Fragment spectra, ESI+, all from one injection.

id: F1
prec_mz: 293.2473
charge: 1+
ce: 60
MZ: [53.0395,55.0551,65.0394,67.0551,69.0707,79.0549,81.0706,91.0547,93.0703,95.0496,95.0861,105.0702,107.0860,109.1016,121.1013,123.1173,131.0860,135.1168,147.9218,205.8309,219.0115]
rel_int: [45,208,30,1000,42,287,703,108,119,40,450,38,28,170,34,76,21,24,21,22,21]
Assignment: The ion is C19H33O2+. Estimated probability 1.00. Retention 12.0 min.
Peak assignments: 123.1173 C9H15+ loss of C10H18O2; 109.1016 C8H13+ loss of C11H20O2; 95.0861 C7H11+ loss of C12H22O2; 95.0496 C6H7O+ loss of C13H26O; 93.0703 C7H9+; 91.0547 C7H7+; 81.0706 C6H9+; 79.0549 C6H7+; 69.0707 C5H9+; 67.0551 C5H7+; 55.0551 C4H7+; 53.0395 C4H5+

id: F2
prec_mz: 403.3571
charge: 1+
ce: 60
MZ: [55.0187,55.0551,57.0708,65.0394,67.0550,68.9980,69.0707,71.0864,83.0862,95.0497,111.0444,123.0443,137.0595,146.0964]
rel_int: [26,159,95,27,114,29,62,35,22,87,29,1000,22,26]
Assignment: The ion is C27H47O2+. Estimated probability 1.00. Retention 11.7 min.
Structure candidates for C27H46O2 [M+H]+, most likely first: 2-henicos-1-enylbenzene-1,3-diol, CCCCCCCCCCCCCCCCCCCC=Cc1c(O)cccc1O: 0.14; CCCCCCCCCCCCCCCCCCCCCC1=CC(=O)C=CC1=O (in silico): 0.05; something else: 0.81
Peak assignments: 123.0443 C7H7O2+; 95.0497 C6H7O+; 69.0707 C5H9+; 67.0550 C5H7+; 57.0708 C4H9+; 55.0551 C4H7+

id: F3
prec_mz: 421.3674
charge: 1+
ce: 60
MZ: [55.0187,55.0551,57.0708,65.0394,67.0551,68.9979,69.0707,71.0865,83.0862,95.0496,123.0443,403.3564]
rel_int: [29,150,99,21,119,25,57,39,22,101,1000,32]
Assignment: C27H49O3+; most likely C27H48O3 as [M+H]+. No structure assigned. Estimated probability 0.98. Retention 11.8 min.
Structure candidates for C27H48O3 [M+H]+, most likely first: 5-(2-hydroxyhenicosyl)benzene-1,3-diol, CCCCCCCCCCCCCCCCCCCC(O)Cc1cc(O)cc(O)c1 (in silico): 0.14; (2,4-didecoxyphenyl)methanol, CCCCCCCCCCOc1ccc(CO)c(OCCCCCCCCCC)c1: 0.04; CCCCCCC(O)CCCCCCCCCCCCCCc1cc(O)cc(O)c1 (in silico): 0.03; something else: 0.79
Peak assignments: 123.0443 C7H7O2+; 95.0496 C6H7O+; 69.0707 C5H9+; 67.0551 C5H7+; 57.0708 C4H9+; 55.0551 C4H7+

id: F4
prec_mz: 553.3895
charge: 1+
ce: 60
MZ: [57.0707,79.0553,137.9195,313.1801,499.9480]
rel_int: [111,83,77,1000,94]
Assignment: Unknown. Retention 12.1 min.

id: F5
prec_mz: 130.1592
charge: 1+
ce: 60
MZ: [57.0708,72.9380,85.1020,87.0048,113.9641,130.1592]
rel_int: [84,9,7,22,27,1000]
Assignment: The ion is C8H20N+. Estimated probability 0.92. Retention 12.1 min.
Peak assignments: 130.1592 C8H20N+ (precursor); 85.1020 C6H13+ loss of C2H7N; 57.0708 C4H9+ loss of C4H11N

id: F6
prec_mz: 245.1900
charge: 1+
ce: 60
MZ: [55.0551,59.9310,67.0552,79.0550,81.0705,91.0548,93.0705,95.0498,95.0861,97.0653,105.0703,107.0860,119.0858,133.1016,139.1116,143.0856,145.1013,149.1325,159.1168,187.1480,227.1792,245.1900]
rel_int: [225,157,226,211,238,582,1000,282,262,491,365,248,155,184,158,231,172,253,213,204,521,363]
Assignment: The ion is C17H25O+. Estimated probability 0.99. Retention 11.8 min.
Peak assignments: 245.1900 C17H25O+ (precursor); 187.1480 C14H19+ loss of C3H6O; 159.1168 C12H15+ loss of C5H10O; 149.1325 C11H17+ loss of C6H8O; 145.1013 C11H13+ loss of C6H12O; 143.0856 C11H11+ loss of C6H14O; 139.1116 C9H15O+ loss of C8H10; 133.1016 C10H13+ loss of C7H12O; 119.0858 C9H11+ loss of C8H14O; 107.0860 C8H11+ loss of C9H14O; 105.0703 C8H9+ loss of C9H16O; 97.0653 C6H9O+ loss of C11H16; 95.0861 C7H11+ loss of C10H14O; 95.0498 C6H7O+ loss of C11H18; 93.0705 C7H9+ loss of C10H16O; 91.0548 C7H7+ loss of C10H18O; 81.0705 C6H9+ loss of C11H16O; 79.0550 C6H7+ loss of C11H18O; 67.0552 C5H7+ loss of C12H18O; 55.0551 C4H7+ loss of C13H18O

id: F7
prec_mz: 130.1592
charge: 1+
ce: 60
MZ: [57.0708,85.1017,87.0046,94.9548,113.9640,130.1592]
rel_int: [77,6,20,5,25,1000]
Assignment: The ion is C8H20N+. Class: Organonitrogen compounds. Estimated probability 0.92. Retention 11.8 min.
Peak assignments: 130.1592 C8H20N+ (precursor); 85.1017 C6H13+ loss of C2H7N; 57.0708 C4H9+ loss of C4H11N

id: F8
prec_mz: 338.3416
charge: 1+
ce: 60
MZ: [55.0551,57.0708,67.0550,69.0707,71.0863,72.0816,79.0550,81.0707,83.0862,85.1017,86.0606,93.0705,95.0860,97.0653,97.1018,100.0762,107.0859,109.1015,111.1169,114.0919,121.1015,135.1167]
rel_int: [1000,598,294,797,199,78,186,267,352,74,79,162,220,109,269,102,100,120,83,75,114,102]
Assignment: C22H44NO+; most likely C22H43NO as [M+H]+. No structure assigned. Estimated probability 0.98. Retention 11.8 min.
Peak assignments: 135.1167 C10H15+; 121.1015 C9H13+; 114.0919 C6H12NO+; 111.1169 C8H15+; 109.1015 C8H13+; 107.0859 C8H11+; 100.0762 C5H10NO+; 97.1018 C7H13+; 97.0653 C6H9O+; 95.0860 C7H11+; 93.0705 C7H9+; 86.0606 C4H8NO+; 85.1017 C6H13+; 83.0862 C6H11+; 81.0707 C6H9+; 79.0550 C6H7+; 72.0816 C4H10N+; 71.0863 C5H11+; 69.0707 C5H9+; 67.0550 C5H7+; 57.0708 C4H9+; 55.0551 C4H7+

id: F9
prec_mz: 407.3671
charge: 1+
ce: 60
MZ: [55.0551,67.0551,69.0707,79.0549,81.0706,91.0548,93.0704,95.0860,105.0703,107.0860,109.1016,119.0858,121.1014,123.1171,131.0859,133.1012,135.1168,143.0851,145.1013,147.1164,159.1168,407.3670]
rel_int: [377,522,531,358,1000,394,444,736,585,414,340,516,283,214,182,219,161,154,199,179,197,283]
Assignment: The ion is C30H47+. Estimated probability 0.91. Retention 12.3 min.
Peak assignments: 407.3670 C30H47+ (precursor); 159.1168 C12H15+; 145.1013 C11H13+; 135.1168 C10H15+; 133.1012 C10H13+; 131.0859 C10H11+; 123.1171 C9H15+; 121.1014 C9H13+; 119.0858 C9H11+; 109.1016 C8H13+; 107.0860 C8H11+; 105.0703 C8H9+; 95.0860 C7H11+; 93.0704 C7H9+; 91.0548 C7H7+; 81.0706 C6H9+; 79.0549 C6H7+; 69.0707 C5H9+; 67.0551 C5H7+; 55.0551 C4H7+

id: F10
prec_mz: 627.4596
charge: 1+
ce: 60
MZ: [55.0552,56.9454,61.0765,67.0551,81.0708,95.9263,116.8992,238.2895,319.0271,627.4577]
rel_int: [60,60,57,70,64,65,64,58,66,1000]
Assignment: No annotation. Retention 12.1 min.

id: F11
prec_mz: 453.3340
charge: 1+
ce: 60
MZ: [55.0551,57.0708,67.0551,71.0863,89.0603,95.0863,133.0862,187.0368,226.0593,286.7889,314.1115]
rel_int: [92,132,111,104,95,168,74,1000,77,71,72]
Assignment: The ion is C28H46NaO3+. This ion alone may not settle the call. Estimated probability 0.91. Retention 12.0 min.
Peak assignments: 187.0368 C9H8NaO3+; 95.0863 C7H11+; 71.0863 C5H11+; 67.0551 C5H7+; 57.0708 C4H9+; 55.0551 C4H7+

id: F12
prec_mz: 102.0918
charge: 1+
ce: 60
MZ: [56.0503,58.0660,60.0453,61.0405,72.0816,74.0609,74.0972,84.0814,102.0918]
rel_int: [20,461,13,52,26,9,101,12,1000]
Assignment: The ion is C5H12NO+. Estimated probability 1.00. Retention 11.9 min.
Peak assignments: 102.0918 C5H12NO+ (precursor); 74.0972 C4H12N+ loss of CO; 72.0816 C4H10N+ loss of CH2O; 58.0660 C3H8N+ loss of C2H4O; 56.0503 C3H6N+ loss of C2H6O

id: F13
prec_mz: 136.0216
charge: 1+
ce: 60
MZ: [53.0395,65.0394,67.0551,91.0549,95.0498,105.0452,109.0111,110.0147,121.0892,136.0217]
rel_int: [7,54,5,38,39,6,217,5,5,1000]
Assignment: The ion is C7H6NS+. Class: Benzothiazoles. Estimated probability 1.00. Retention 11.8 min.
Peak assignments: 136.0217 C7H6NS+ (precursor); 109.0111 C6H5S+ loss of HCN; 65.0394 C5H5+ loss of C2HNS

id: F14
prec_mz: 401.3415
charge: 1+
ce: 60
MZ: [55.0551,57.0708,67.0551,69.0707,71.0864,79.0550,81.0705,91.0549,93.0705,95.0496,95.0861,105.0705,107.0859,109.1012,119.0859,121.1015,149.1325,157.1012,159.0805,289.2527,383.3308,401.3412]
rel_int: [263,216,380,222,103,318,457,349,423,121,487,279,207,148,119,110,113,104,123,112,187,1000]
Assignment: The ion is C27H45O2+. Class: Steroids and steroid derivatives. Estimated probability 1.00. Retention 13.0 min.
Structure candidates for C27H44O2 [M+H]+, most likely first: alfacalcidol, C=C1C(=CC=C2CCCC3(C)C2CCC3C(C)CCCC(C)C)CC(O)CC1O: 0.20; Calcidiol, C=C1CCC(O)CC1=CC=C1CCCC2(C)C1CCC2C(C)CCCC(C)(C)O: 0.09; C=C1C(=CC=C2CCCC3(C)C2CCC3C(C)CCCC(C)(C)O)CCCC1O: 0.06; C=C1CC(O)C(O)CC1=CC=C1CCCC2(C)C1CCC2C(C)CCCC(C)C: 0.06; something else: 0.59
Peak assignments: 401.3412 C27H45O2+ (precursor); 159.0805 C11H11O+; 157.1012 C12H13+; 149.1325 C11H17+; 121.1015 C9H13+; 119.0859 C9H11+; 109.1012 C8H13+; 107.0859 C8H11+; 105.0705 C8H9+; 95.0861 C7H11+; 95.0496 C6H7O+; 93.0705 C7H9+; 91.0549 C7H7+; 81.0705 C6H9+; 79.0550 C6H7+; 71.0864 C5H11+; 69.0707 C5H9+; 67.0551 C5H7+; 57.0708 C4H9+; 55.0551 C4H7+

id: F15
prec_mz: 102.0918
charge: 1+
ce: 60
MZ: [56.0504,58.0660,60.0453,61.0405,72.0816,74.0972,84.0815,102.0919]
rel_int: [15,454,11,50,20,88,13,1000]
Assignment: The ion is C5H12NO+. Estimated probability 1.00. Retention 12.9 min.
Peak assignments: 102.0919 C5H12NO+ (precursor); 74.0972 C4H12N+ loss of CO; 72.0816 C4H10N+ loss of CH2O; 58.0660 C3H8N+ loss of C2H4O

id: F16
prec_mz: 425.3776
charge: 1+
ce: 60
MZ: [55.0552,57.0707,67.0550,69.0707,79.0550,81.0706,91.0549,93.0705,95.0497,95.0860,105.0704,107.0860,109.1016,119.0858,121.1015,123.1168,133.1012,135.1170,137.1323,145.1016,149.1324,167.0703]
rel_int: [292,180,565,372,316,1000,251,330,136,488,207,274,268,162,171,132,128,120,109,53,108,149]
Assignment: The ion is C30H49O+. Estimated probability 1.00. Retention 12.6 min.
Peak assignments: 149.1324 C11H17+; 145.1016 C11H13+; 137.1323 C10H17+; 135.1170 C10H15+; 133.1012 C10H13+; 123.1168 C9H15+; 121.1015 C9H13+; 119.0858 C9H11+; 109.1016 C8H13+; 107.0860 C8H11+; 105.0704 C8H9+; 95.0860 C7H11+; 95.0497 C6H7O+; 93.0705 C7H9+; 91.0549 C7H7+; 81.0706 C6H9+; 79.0550 C6H7+; 69.0707 C5H9+; 67.0550 C5H7+; 57.0707 C4H9+; 55.0552 C4H7+

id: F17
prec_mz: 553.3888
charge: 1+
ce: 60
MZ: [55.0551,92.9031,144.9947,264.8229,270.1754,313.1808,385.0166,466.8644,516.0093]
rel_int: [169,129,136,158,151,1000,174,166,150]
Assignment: No annotation. Retention 12.4 min.

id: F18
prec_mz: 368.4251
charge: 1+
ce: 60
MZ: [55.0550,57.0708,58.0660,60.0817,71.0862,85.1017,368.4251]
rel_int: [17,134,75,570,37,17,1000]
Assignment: C25H54N+; most likely C25H54N as [M]+. No structure assigned. Class: Organonitrogen compounds. Estimated probability 0.95. Retention 12.9 min.
Structure candidates for C25H54N [M]+, most likely first: docosyl(trimethyl)azanium, CCCCCCCCCCCCCCCCCCCCCC[N+](C)(C)C: 0.58; something else: 0.42
Peak assignments: 368.4251 C25H54N+ (precursor); 71.0862 C5H11+; 60.0817 C3H10N+; 58.0660 C3H8N+; 57.0708 C4H9+

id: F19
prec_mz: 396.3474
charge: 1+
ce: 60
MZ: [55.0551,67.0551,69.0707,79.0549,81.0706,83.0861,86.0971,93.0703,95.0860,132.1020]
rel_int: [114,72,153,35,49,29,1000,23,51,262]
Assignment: C24H46NO3+; most likely C24H45NO3 as [M+H]+. No structure assigned. Class: Carboxylic acids and derivatives. Estimated probability 0.96. Retention 11.6 min.
Peak assignments: 132.1020 C6H14NO2+; 95.0860 C7H11+; 86.0971 C5H12N+; 81.0706 C6H9+; 69.0707 C5H9+; 67.0551 C5H7+; 55.0551 C4H7+

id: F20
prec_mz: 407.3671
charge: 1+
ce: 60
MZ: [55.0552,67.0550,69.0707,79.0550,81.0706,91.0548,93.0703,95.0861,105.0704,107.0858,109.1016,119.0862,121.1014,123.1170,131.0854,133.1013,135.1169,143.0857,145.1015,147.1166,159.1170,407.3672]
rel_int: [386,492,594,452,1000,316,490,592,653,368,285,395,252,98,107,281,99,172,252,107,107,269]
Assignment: The ion is C30H47+. Estimated probability 0.91. Retention 12.8 min.
Peak assignments: 407.3672 C30H47+ (precursor); 159.1170 C12H15+; 147.1166 C11H15+; 145.1015 C11H13+; 143.0857 C11H11+; 135.1169 C10H15+; 133.1013 C10H13+; 131.0854 C10H11+; 123.1170 C9H15+; 121.1014 C9H13+; 119.0862 C9H11+; 109.1016 C8H13+; 107.0858 C8H11+; 105.0704 C8H9+; 95.0861 C7H11+; 93.0703 C7H9+; 91.0548 C7H7+; 81.0706 C6H9+; 79.0550 C6H7+; 69.0707 C5H9+; 67.0550 C5H7+; 55.0552 C4H7+

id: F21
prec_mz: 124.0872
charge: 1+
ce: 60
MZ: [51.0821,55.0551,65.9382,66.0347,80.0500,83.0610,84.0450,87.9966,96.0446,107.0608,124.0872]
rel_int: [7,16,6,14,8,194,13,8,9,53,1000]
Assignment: The ion is C6H10N3+. Estimated probability 1.00. Retention 12.9 min.
Peak assignments: 124.0872 C6H10N3+ (precursor); 107.0608 C6H7N2+ loss of NH3; 83.0610 C4H7N2+ loss of C2H3N; 80.0500 C5H6N+ loss of CH4N2; 66.0347 C4H4N+ loss of C2H6N2; 55.0551 C4H7+ loss of C2H3N3

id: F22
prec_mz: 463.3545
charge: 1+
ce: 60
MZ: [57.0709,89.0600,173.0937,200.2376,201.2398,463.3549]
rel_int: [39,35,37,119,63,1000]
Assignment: Unassigned. Retention 13.0 min.

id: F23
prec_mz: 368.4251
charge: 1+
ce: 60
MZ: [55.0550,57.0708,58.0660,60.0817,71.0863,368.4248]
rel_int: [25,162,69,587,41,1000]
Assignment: C25H54N+; most likely C25H54N as [M]+. No structure assigned. Estimated probability 0.95. Retention 12.5 min.
Structure candidates for C25H54N [M]+, most likely first: docosyl(trimethyl)azanium, CCCCCCCCCCCCCCCCCCCCCC[N+](C)(C)C: 0.58; something else: 0.42
Peak assignments: 368.4248 C25H54N+ (precursor); 71.0863 C5H11+; 60.0817 C3H10N+; 58.0660 C3H8N+; 57.0708 C4H9+; 55.0550 C4H7+

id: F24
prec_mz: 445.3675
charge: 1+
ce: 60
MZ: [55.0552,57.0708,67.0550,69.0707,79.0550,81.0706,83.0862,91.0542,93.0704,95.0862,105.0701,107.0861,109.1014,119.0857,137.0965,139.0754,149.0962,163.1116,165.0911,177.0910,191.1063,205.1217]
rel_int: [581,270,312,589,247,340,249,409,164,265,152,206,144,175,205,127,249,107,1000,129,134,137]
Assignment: The ion is C29H49O3+. Class: Prenol lipids. Estimated probability 1.00. Retention 11.7 min.
Peak assignments: 177.0910 C11H13O2+; 165.0911 C10H13O2+; 163.1116 C11H15O+; 149.0962 C10H13O+; 139.0754 C8H11O2+; 137.0965 C9H13O+; 119.0857 C9H11+; 109.1014 C8H13+; 107.0861 C8H11+; 105.0701 C8H9+; 95.0862 C7H11+; 93.0704 C7H9+; 91.0542 C7H7+; 83.0862 C6H11+; 81.0706 C6H9+; 79.0550 C6H7+; 69.0707 C5H9+; 67.0550 C5H7+; 57.0708 C4H9+; 55.0552 C4H7+

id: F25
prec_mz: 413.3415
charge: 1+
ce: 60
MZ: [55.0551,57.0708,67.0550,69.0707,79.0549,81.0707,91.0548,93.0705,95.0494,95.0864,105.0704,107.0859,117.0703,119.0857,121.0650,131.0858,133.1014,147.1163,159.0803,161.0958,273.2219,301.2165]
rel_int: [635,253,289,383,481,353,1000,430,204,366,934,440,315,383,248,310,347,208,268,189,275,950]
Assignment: The ion is C28H45O2+. Estimated probability 0.98. Retention 11.8 min.
Peak assignments: 273.2219 C19H29O+ loss of C9H16O; 161.0958 C11H13O+; 159.0803 C11H11O+; 133.1014 C10H13+; 131.0858 C10H11+; 121.0650 C8H9O+; 119.0857 C9H11+; 117.0703 C9H9+; 107.0859 C8H11+; 105.0704 C8H9+; 95.0864 C7H11+; 95.0494 C6H7O+; 93.0705 C7H9+; 91.0548 C7H7+; 81.0707 C6H9+; 79.0549 C6H7+; 69.0707 C5H9+; 67.0550 C5H7+; 57.0708 C4H9+; 55.0551 C4H7+

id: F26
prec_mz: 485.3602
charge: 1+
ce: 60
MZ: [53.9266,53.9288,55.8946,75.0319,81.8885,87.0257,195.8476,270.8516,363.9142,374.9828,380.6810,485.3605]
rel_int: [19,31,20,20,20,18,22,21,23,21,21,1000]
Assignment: No annotation. Retention 11.8 min.

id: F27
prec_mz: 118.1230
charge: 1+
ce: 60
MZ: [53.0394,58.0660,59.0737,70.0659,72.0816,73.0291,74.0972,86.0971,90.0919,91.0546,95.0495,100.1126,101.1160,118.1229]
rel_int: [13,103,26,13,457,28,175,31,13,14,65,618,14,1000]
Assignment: Best structure, with high confidence: N,N-Diethylethanolamine, CCN(CC)CCO (C6H15NO, [M+H]+). Estimated probability 0.96. Retention 12.3 min.
Structure candidates for C6H15NO [M+H]+, most likely first: N,N-Diethylethanolamine, CCN(CC)CCO: 0.96; something else: 0.04
Peak assignments: 118.1229 C6H16NO+ (precursor); 100.1126 C6H14N+ loss of H2O; 86.0971 C5H12N+ loss of CH4O; 74.0972 C4H12N+ loss of C2H4O; 72.0816 C4H10N+ loss of C2H6O; 58.0660 C3H8N+ loss of C3H8O

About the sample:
Source: Rattus norvegicus
Instrument: Thermo Q Exactive Orbitrap
Preparation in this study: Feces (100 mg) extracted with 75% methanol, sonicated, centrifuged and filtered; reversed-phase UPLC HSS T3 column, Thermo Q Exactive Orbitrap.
Sample: dose: 0.07875 g/kg body weight; treatment: Rhododendron molle extract; material: feces; time: 2 weeks; health: CCl4-induced liver fibrosis
Study: Bashaga Mongolian medicine anti-liver based on ' intestinal flora-tryptophan metabolism-liver axis ' Study on the mechanism of fiber action
Repository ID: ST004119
